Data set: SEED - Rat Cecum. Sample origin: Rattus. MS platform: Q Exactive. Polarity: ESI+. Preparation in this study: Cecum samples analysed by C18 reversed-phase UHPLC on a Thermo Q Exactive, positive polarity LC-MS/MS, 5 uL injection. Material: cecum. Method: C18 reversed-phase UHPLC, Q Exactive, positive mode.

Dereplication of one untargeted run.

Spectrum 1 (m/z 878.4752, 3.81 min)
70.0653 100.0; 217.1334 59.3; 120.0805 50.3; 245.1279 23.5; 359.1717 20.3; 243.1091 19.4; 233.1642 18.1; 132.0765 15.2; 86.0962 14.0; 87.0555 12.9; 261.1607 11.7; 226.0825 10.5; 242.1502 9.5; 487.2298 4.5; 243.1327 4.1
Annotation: C44H64N9O10+; most likely C44H63N9O10 as [M+H]+. No structure assigned. (p = 0.92)

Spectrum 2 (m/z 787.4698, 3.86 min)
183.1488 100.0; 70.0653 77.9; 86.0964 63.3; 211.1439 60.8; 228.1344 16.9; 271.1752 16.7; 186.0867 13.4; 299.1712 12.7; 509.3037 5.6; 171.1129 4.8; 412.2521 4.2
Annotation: Fragments: 271.1752 C12H23N4O3+, 228.1344 C10H18N3O3+, 211.1439 C11H19N2O2+, 183.1488 C10H19N2O+, 86.0964 C5H12N+, 70.0653 C4H8N+. C39H63N8O9+; most likely C39H62N8O9 as [M+H]+. No structure assigned. (p = 0.94)

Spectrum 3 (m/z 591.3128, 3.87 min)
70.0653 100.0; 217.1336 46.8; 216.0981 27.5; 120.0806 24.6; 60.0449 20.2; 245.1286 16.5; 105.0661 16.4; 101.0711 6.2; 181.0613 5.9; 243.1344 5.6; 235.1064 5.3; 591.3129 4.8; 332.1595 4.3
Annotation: C28H43N6O8+; most likely C28H42N6O8 as [M+H]+. No structure assigned. Class: Polypeptides. (p = 0.96)

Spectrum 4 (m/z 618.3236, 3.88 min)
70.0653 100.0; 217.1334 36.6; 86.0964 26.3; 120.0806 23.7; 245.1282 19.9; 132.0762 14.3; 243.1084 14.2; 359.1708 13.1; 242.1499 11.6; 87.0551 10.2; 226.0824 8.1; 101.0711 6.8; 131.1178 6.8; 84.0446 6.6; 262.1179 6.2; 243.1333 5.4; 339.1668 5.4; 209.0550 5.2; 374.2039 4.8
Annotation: C29H44N7O8+; most likely C29H43N7O8 as [M+H]+. No structure assigned. Class: Polypeptides. (p = 0.92)

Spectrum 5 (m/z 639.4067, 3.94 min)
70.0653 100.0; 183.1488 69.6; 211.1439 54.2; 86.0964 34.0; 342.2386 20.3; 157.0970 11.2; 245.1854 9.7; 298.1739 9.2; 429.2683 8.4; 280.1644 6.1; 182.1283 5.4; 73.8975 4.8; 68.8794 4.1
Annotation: C31H55N6O8+; most likely C31H54N6O8 as [M+H]+. No structure assigned. Class: Polypeptides. (p = 0.98)

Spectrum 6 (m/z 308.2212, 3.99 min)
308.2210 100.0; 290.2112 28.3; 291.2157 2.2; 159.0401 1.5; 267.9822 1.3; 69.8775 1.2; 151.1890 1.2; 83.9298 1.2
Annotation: Composition C18H30NO3+; not identified further. (p = 0.98).
Structure candidates for C18H29NO3 [M+H]+, most likely first: O=C(O)CC1(CN2CC3(CCCCC3)CC2=O)CCCCC1 (0.16); not listed (0.84)

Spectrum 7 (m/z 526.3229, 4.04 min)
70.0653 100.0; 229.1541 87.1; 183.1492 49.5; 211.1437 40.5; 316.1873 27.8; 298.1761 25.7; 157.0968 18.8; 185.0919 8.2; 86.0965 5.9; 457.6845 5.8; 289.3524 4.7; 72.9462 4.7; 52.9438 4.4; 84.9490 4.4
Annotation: Peaks explained: 229.1541 C11H21N2O3+, 70.0653 C4H8N+. C25H44N5O7+; most likely C25H43N5O7 as [M+H]+. No structure assigned. (p = 0.98)

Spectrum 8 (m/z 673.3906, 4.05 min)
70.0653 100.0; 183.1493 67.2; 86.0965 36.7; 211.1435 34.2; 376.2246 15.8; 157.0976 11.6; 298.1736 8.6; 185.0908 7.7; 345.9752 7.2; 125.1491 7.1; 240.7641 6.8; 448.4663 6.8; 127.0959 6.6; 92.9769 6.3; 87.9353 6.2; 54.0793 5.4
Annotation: Fragment formulas: 183.1493 C10H19N2O+, 86.0965 C5H12N+, 70.0653 C4H8N+. C34H53N6O8+; most likely C34H52N6O8 as [M+H]+. No structure assigned. (p = 0.97)

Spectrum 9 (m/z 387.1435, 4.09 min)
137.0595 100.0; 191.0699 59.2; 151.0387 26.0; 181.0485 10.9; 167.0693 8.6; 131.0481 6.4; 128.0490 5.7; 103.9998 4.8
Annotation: Main product ions: 191.0699 C11H11O3+, 181.0485 C9H9O4+, 167.0693 C9H11O3+, 151.0387 C8H7O3+, 137.0595 C8H9O2+, 131.0481 C9H7O+. Composition C21H23O7+; not identified further. (p = 1.00)

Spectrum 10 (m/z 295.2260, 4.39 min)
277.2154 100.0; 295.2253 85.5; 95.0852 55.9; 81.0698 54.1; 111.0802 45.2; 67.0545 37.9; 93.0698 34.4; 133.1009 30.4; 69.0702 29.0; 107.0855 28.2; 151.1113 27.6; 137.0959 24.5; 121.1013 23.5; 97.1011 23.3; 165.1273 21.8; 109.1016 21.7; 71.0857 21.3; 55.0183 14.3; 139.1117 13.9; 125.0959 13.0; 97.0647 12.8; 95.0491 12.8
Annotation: Main product ions: 277.2154 C18H29O2+, 95.0852 C7H11+, 81.0698 C6H9+. Composition C18H31O3+; not identified further. (p = 1.00)

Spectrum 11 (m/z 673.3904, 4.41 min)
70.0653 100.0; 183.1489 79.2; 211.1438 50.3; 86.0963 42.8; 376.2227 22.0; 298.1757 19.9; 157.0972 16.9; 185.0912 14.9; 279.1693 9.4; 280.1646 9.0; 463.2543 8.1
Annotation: C34H53N6O8+; most likely C34H52N6O8 as [M+H]+. No structure assigned. (p = 0.98)

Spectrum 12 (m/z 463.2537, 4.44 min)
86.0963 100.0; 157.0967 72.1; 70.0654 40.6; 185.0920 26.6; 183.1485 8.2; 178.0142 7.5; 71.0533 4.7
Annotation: Composition C23H35N4O6+; not identified further. (p = 1.00)

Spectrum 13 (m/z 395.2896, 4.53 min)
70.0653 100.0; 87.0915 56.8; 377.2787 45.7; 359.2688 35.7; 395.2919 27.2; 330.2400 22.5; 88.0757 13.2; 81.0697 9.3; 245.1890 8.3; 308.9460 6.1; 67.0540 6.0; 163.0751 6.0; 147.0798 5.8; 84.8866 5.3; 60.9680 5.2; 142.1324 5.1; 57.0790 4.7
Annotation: C22H39N2O4+; most likely C22H38N2O4 as [M+H]+. No structure assigned. (p = 0.82)

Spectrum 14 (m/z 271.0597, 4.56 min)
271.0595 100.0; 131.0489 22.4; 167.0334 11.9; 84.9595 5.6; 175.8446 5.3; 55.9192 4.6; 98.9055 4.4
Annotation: Composition C15H11O5+; not identified further. (p = 0.99)

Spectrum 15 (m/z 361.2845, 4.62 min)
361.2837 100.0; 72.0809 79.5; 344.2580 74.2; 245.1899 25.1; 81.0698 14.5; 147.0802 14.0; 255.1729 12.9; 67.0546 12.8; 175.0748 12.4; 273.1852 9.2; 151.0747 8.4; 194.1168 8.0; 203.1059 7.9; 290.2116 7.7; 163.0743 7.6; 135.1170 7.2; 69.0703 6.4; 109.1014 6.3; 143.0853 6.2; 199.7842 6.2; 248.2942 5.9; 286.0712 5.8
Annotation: Peaks explained: 344.2580 C22H34NO2+, 72.0809 C4H10N+. Composition C22H37N2O2+; not identified further. (p = 0.99)

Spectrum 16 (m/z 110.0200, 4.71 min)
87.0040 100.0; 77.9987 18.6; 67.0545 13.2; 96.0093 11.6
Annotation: Not annotated.

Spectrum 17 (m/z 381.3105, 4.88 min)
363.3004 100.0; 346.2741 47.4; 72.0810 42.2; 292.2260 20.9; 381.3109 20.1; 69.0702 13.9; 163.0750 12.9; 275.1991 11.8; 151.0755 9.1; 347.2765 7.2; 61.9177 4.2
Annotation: Peaks explained: 363.3004 C22H39N2O2+, 346.2741 C22H36NO2+, 292.2260 C18H30NO2+, 163.0750 C10H11O2+, 72.0810 C4H10N+, 69.0702 C5H9+. C22H41N2O3+; most likely C22H40N2O3 as [M+H]+. No structure assigned. (p = 0.93)

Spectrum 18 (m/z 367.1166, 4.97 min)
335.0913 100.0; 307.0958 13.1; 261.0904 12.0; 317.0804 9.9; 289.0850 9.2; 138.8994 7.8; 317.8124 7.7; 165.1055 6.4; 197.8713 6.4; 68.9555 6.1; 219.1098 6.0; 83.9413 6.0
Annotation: Fragment formulas: 335.0913 C20H15O5+, 317.0804 C20H13O4+, 307.0958 C19H15O4+, 261.0904 C18H13O2+. Composition C21H19O6+; not identified further. (p = 1.00)

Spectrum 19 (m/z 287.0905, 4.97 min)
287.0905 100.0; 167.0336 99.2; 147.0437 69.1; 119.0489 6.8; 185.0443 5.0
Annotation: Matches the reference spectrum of Sakuranetin. Formula C16H14O5, ion [M+H]+, structure COc1cc(O)c2c(c1)OC(c1ccc(O)cc1)CC2=O.

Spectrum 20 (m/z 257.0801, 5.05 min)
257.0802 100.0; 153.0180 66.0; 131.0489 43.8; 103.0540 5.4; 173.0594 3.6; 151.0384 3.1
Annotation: Pinocembrin, C15H12O4, [M+H]+, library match (level 2). SMILES O=C1CC(c2ccccc2)Oc2cc(O)cc(O)c21

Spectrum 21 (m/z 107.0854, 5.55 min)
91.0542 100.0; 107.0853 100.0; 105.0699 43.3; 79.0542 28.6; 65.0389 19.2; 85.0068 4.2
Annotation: Composition C8H11+; not identified further. May be an in-source fragment. (p = 1.00)

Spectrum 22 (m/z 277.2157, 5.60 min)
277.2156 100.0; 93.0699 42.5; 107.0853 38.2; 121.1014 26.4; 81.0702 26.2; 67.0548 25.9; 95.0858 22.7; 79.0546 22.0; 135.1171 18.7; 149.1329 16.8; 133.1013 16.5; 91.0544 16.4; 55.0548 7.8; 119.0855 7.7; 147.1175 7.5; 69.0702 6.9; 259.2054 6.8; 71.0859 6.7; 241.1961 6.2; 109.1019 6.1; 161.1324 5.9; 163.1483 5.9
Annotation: Peaks explained: 121.1014 C9H13+, 107.0853 C8H11+, 93.0699 C7H9+. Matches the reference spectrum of FA 18:3;O: C18H30O3, ion [M+H-H2O]+. (fatty acid)

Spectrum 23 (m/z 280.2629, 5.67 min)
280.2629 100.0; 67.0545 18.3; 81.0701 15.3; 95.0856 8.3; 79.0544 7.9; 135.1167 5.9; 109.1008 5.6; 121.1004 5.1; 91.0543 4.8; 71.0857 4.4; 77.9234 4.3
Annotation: Best ion formula, uncertain: C18H34NO+. (p = 0.77)

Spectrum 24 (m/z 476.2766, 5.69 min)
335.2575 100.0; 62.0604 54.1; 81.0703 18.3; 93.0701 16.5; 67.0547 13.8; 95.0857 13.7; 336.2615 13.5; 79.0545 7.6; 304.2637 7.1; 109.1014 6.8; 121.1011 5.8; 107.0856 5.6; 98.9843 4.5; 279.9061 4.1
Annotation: LPE 18:3, C23H42NO7P, [M+H]+; lysophosphatidylethanolamine by its class-specific fragments.

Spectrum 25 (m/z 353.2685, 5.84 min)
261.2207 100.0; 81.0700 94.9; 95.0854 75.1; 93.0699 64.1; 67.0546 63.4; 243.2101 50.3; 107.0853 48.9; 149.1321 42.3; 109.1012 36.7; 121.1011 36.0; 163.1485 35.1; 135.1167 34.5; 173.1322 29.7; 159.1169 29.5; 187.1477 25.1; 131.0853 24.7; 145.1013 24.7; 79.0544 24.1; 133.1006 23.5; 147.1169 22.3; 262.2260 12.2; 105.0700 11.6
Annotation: Peaks explained: 261.2207 C18H29O+, 95.0854 C7H11+, 81.0700 C6H9+. [M+H]+ of MG 18:3, C21H36O4. (p = 0.93)
